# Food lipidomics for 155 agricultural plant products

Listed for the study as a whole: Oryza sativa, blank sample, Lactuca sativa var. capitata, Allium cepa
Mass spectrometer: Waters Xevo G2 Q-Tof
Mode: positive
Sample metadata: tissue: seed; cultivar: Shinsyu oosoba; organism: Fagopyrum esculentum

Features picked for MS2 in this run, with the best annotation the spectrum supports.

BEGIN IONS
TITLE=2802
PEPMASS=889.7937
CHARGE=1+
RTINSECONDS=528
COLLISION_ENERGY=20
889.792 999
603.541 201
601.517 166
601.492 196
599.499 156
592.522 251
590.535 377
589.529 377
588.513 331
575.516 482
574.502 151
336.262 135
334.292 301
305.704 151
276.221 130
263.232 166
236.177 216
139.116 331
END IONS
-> The ion is C55H105N2O6+. Another ion of the same compound would help confirm this.
Peak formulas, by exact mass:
- 889.792 precursor
- 599.499 C34H67N2O6+
- 590.535 C34H72NO6+
- 589.529 C37H69N2O3+
- 588.513 C38H68O4+•
- 575.516 C36H67N2O3+
- 574.502 C33H68NO6+
- 276.221 C17H28N2O+•
- 263.232 C13H31N2O3+
- 236.177 C15H24O2+•

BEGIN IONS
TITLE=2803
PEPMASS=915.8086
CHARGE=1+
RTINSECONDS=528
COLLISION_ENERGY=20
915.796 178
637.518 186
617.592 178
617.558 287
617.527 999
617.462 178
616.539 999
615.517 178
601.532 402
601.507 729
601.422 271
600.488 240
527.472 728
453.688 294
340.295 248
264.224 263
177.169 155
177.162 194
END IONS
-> The ion is C57H107N2O6+. Another ion of the same compound would help confirm this.
Peak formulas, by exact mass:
- 637.518 C37H69N2O6+
- 617.527 C38H69N2O4+
- 617.462 C37H63NO6+•
- 601.532 C38H69N2O3+
- 601.507 C38H67NO4+•
- 600.488 C37H64N2O4+•
- 527.472 C35H61NO2+•

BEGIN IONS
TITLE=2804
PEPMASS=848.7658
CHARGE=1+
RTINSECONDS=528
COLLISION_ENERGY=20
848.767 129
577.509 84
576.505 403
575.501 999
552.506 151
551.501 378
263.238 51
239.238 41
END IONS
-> triacylglycerol; TG 50:2; C53H98O6; [M+NH4]+.
Peak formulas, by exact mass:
- 848.767 precursor
- 575.501 C37H67O4+
- 551.501 C35H67O4+
- 263.238 C18H31O+
- 239.238 C16H31O+

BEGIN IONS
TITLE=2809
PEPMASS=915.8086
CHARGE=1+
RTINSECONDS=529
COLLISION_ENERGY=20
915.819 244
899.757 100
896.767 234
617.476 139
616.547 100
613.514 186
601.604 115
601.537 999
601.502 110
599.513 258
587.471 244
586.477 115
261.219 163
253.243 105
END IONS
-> The ion is C57H107N2O6+. Another ion of the same compound would help confirm this.
Peak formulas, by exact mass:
- 915.819 precursor
- 617.476 C38H65O6+
- 613.514 C35H69N2O6+
- 601.604 C40H77N2O+
- 601.537 C36H73O6+
- 599.513 C38H67N2O3+
- 587.471 C37H63O5+
- 261.219 C13H29N2O3+

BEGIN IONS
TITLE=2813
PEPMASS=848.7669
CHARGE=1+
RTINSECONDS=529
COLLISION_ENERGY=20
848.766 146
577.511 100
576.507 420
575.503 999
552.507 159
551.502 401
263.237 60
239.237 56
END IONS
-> Level 3: TG 50:2 | C53H98O6 | [M+NH4]+.
Peak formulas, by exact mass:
- 848.766 precursor
- 575.503 C37H67O4+
- 551.502 C35H67O4+
- 263.237 C18H31O+
- 239.237 C16H31O+

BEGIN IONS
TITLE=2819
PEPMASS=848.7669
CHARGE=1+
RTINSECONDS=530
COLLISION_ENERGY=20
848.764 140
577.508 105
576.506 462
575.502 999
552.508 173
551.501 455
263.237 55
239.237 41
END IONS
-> Lipid: TG 50:2 (C53H98O6, [M+NH4]+).
Peak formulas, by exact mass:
- 848.764 precursor
- 575.502 C37H67O4+
- 551.501 C35H67O4+
- 263.237 C18H31O+
- 239.237 C16H31O+

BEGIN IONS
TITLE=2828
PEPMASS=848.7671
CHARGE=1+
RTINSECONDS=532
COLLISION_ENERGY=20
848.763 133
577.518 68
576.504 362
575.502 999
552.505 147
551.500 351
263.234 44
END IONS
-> Level 3: TG 50:2 | C53H98O6 | [M+NH4]+.
Peak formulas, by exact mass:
- 848.763 precursor
- 577.518 C37H69O4+
- 575.502 C37H67O4+
- 551.500 C35H67O4+

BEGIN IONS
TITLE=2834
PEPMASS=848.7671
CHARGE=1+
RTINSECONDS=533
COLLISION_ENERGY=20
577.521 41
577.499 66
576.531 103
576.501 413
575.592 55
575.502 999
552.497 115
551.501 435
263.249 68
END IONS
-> The ion is C53H102NO6+. Class: Glycerolipids.
Peak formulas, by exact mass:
- 577.521 C37H69O4+
- 576.501 C36H66NO4+
- 575.502 C37H67O4+
- 552.497 C34H66NO4+
- 551.501 C35H67O4+

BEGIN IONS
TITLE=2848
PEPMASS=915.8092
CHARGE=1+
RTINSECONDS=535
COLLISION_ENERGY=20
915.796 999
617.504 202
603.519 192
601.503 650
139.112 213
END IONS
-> The ion is C57H107N2O6+. Another ion of the same compound would help confirm this.
Peak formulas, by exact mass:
- 617.504 C38H67NO5+•
- 603.519 C38H69NO4+•
- 601.503 C38H67NO4+•
- 139.112 C9H15O+

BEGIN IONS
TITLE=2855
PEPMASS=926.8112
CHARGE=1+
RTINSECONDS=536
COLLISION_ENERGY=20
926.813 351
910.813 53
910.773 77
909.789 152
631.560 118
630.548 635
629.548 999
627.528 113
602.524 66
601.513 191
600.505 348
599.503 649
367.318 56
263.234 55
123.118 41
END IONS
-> The ion is C59H108NO6+. Class: Glycerolipids.
Peak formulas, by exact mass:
- 926.813 precursor
- 909.789 C59H105O6+ (loss of NH3)
- 630.548 C40H72NO4+
- 629.548 C41H73O4+
- 599.503 C39H67O4+

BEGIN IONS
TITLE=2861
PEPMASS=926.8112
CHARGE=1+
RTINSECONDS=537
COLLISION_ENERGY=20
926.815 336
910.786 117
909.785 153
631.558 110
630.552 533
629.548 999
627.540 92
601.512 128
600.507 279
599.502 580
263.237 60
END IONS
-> triacylglycerol; TG 56:5; C59H104O6; [M+NH4]+.
Peak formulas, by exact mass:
- 926.815 precursor
- 910.786 C58H104NO6+ (loss of CH4)
- 909.785 C59H105O6+ (loss of NH3)
- 629.548 C41H73O4+
- 599.502 C39H67O4+
- 263.237 C18H31O+

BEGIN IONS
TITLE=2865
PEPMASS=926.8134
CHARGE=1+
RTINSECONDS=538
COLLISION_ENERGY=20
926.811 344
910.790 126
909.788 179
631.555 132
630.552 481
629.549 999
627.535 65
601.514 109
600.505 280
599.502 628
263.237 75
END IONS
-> [M+NH4]+ of TG 56:5, C59H104O6 (rule-based lipid annotation).
Peak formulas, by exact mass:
- 926.811 precursor
- 910.790 C58H104NO6+ (loss of CH4)
- 909.788 C59H105O6+ (loss of NH3)
- 629.549 C41H73O4+
- 627.535 C41H71O4+
- 599.502 C39H67O4+
- 263.237 C18H31O+

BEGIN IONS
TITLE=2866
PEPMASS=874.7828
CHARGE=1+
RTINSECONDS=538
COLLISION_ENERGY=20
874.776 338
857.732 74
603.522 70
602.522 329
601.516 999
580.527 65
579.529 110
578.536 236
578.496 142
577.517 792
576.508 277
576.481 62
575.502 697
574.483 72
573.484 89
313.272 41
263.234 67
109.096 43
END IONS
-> Level 3: TG 52:3 | C55H100O6 | [M+NH4]+. Sum composition; the individual chains are not resolved.
Peak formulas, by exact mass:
- 874.776 precursor
- 601.516 C39H69O4+
- 580.527 C36H70NO4+
- 577.517 C37H69O4+
- 576.508 C37H68O4+•
- 575.502 C37H67O4+
- 574.483 C36H64NO4+
- 573.484 C37H65O4+
- 313.272 C19H37O3+

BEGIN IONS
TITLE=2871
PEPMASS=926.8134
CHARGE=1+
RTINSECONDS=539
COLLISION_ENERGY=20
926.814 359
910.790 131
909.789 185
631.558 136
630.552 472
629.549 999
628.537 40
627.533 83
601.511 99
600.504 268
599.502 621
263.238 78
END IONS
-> triacylglycerol; TG 56:5; C59H104O6; [M+NH4]+.
Peak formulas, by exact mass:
- 926.814 precursor
- 910.790 C58H104NO6+ (loss of CH4)
- 909.789 C59H105O6+ (loss of NH3)
- 629.549 C41H73O4+
- 627.533 C41H71O4+
- 599.502 C39H67O4+
- 263.238 C18H31O+

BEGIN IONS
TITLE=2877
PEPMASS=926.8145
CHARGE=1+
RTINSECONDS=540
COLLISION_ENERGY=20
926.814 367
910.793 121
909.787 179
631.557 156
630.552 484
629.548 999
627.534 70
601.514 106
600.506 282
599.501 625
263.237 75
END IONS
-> Level 3: TG 56:5 | C59H104O6 | [M+NH4]+.
Peak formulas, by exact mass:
- 926.814 precursor
- 910.793 C59H106O6+•
- 909.787 C59H105O6+ (loss of NH3)
- 629.548 C41H73O4+
- 627.534 C41H71O4+
- 599.501 C39H67O4+
- 263.237 C18H31O+

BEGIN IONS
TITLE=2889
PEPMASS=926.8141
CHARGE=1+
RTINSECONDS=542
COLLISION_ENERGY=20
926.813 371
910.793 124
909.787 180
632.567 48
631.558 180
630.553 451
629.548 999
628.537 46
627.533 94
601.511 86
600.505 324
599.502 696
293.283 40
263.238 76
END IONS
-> Level 3: TG 56:5 | C59H104O6 | [M+NH4]+.
Peak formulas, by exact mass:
- 926.813 precursor
- 910.793 C59H106O6+•
- 909.787 C59H105O6+ (loss of NH3)
- 629.548 C41H73O4+
- 627.533 C41H71O4+
- 599.502 C39H67O4+
- 293.283 C20H37O+
- 263.238 C18H31O+

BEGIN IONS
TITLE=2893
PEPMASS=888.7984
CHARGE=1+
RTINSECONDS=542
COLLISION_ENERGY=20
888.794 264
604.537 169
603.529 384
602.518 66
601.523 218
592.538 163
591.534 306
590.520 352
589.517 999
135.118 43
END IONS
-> [M+NH4]+ of TG 53:3, C56H102O6 (rule-based lipid annotation).
Peak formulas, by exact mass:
- 888.794 precursor
- 602.518 C38H68NO4+
- 591.534 C38H71O4+
- 589.517 C38H69O4+

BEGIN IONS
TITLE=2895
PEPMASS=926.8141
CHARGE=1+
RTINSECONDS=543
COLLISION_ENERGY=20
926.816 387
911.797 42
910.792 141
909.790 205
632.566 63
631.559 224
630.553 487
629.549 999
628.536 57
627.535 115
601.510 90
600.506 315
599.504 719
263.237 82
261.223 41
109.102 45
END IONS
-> triacylglycerol; TG 56:5; C59H104O6; [M+NH4]+. Sum composition; the individual chains are not resolved.
Peak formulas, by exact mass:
- 926.816 precursor
- 909.790 C59H105O6+ (loss of NH3)
- 629.549 C41H73O4+
- 627.535 C41H71O4+
- 599.504 C39H67O4+
- 263.237 C18H31O+

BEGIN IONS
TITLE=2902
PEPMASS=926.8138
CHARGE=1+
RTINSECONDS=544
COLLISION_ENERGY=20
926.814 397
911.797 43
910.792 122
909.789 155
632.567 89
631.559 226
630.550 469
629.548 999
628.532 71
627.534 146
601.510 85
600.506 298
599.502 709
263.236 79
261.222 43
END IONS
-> Level 3: TG 56:5 | C59H104O6 | [M+NH4]+. Only the total of carbons and double bonds is known.
Peak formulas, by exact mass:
- 926.814 precursor
- 910.792 C58H104NO6+ (loss of CH4)
- 909.789 C59H105O6+ (loss of NH3)
- 629.548 C41H73O4+
- 628.532 C40H70NO4+
- 627.534 C41H71O4+
- 599.502 C39H67O4+
- 263.236 C18H31O+
- 261.222 C18H29O+

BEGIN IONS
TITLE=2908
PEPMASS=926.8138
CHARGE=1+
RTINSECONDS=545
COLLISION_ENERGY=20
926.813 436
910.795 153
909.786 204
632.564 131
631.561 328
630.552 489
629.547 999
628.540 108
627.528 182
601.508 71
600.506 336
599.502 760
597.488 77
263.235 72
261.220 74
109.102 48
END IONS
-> Level 3: TG 56:5 | C59H104O6 | [M+NH4]+. Only the total of carbons and double bonds is known.
Peak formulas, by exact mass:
- 926.813 precursor
- 910.795 C59H106O6+•
- 909.786 C59H105O6+ (loss of NH3)
- 629.547 C41H73O4+
- 628.540 C41H72O4+•
- 599.502 C39H67O4+
- 597.488 C39H65O4+
- 261.220 C18H29O+
- 109.102 C8H13+

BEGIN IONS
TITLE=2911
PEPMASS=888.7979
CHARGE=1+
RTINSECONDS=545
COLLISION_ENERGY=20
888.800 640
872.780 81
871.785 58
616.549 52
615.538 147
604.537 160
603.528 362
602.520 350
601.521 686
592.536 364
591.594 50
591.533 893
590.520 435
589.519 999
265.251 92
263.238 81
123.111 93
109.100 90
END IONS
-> [M+NH4]+ of TG 53:3, C56H102O6 (rule-based lipid annotation). Sum composition; the individual chains are not resolved.
Peak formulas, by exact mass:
- 888.800 precursor
- 616.549 C36H74NO6+
- 615.538 C40H71O4+
- 601.521 C39H69O4+
- 591.533 C38H71O4+
- 589.519 C38H69O4+
- 263.238 C18H31O+

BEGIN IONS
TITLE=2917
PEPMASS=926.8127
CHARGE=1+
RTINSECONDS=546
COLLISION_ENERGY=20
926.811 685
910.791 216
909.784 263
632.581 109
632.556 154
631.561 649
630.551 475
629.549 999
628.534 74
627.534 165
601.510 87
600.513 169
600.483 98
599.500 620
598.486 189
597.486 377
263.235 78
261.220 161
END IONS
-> The ion is C59H108NO6+. Class: Glycerolipids.
Peak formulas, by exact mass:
- 926.811 precursor
- 910.791 C58H104NO6+ (loss of CH4)
- 632.581 C37H78NO6+
- 629.549 C41H73O4+
- 628.534 C40H70NO4+
- 627.534 C41H71O4+
- 600.513 C39H68O4+•
- 599.500 C39H67O4+
- 598.486 C38H64NO4+
- 597.486 C39H65O4+
- 261.220 C18H29O+

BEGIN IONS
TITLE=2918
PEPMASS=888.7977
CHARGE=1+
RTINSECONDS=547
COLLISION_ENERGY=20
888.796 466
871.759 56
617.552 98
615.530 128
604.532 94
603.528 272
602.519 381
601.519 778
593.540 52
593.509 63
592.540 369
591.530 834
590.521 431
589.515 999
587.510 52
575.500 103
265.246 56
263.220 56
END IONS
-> triacylglycerol; TG 53:3; C56H102O6; [M+NH4]+.
Peak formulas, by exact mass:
- 888.796 precursor
- 617.552 C40H73O4+
- 601.519 C39H69O4+
- 575.500 C37H67O4+
- 263.220 C14H31O4+

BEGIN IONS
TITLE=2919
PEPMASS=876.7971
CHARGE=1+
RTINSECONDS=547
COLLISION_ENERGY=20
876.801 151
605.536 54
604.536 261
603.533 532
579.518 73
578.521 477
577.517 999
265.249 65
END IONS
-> Lipid: TG 52:2 (C55H102O6, [M+NH4]+).
Peak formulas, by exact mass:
- 876.801 precursor
- 603.533 C39H71O4+
- 577.517 C37H69O4+

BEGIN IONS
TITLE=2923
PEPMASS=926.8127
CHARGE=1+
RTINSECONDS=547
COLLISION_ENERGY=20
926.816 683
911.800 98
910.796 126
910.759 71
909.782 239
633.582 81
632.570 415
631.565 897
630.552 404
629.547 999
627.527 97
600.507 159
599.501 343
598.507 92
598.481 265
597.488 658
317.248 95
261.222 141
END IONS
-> The ion is C59H108NO6+. Class: Glycerolipids.
Peak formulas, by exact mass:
- 926.816 precursor
- 910.796 C59H106O6+•
- 633.582 C41H77O4+
- 631.565 C41H75O4+
- 629.547 C41H73O4+
- 599.501 C39H67O4+
- 598.507 C35H68NO6+
- 598.481 C38H64NO4+
- 597.488 C39H65O4+
- 317.248 C21H33O2+
- 261.222 C18H29O+

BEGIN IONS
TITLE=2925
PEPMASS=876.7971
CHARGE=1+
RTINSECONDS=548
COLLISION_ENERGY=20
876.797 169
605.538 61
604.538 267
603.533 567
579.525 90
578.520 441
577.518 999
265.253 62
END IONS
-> triacylglycerol; TG 52:2; C55H102O6; [M+NH4]+.
Peak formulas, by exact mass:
- 876.797 precursor
- 603.533 C39H71O4+
- 577.518 C37H69O4+
- 265.253 C18H33O+

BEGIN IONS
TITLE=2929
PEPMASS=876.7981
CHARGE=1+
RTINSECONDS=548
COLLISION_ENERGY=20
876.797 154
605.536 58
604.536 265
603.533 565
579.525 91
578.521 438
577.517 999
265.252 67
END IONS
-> Lipid: TG 52:2 (C55H102O6, [M+NH4]+).
Peak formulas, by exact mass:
- 876.797 precursor
- 603.533 C39H71O4+
- 577.517 C37H69O4+
- 265.252 C18H33O+

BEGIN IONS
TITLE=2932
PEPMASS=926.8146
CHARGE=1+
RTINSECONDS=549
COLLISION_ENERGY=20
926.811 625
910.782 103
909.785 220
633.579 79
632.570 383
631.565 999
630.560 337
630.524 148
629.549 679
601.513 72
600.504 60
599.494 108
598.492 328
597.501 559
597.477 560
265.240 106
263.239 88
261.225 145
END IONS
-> The ion is C59H108NO6+. Class: Glycerolipids.
Peak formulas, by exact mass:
- 926.811 precursor
- 910.782 C58H104NO6+ (loss of CH4)
- 909.785 C59H105O6+ (loss of NH3)
- 633.579 C41H77O4+
- 631.565 C41H75O4+
- 630.560 C41H74O4+•
- 630.524 C40H70O5+•
- 629.549 C41H73O4+
- 597.477 C38H63NO4+•

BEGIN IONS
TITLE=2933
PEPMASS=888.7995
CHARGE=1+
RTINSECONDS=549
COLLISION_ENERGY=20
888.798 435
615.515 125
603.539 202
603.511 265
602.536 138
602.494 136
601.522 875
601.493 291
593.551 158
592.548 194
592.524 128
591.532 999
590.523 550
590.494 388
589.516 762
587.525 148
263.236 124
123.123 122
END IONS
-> The ion is C56H106NO6+. Class: Glycerolipids.
Peak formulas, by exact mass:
- 888.798 precursor
- 602.536 C35H72NO6+
- 601.522 C39H69O4+
- 593.551 C38H73O4+
- 591.532 C38H71O4+
- 590.494 C37H66O5+•
- 589.516 C38H69O4+
- 587.525 C35H71O6+
- 263.236 C18H31O+
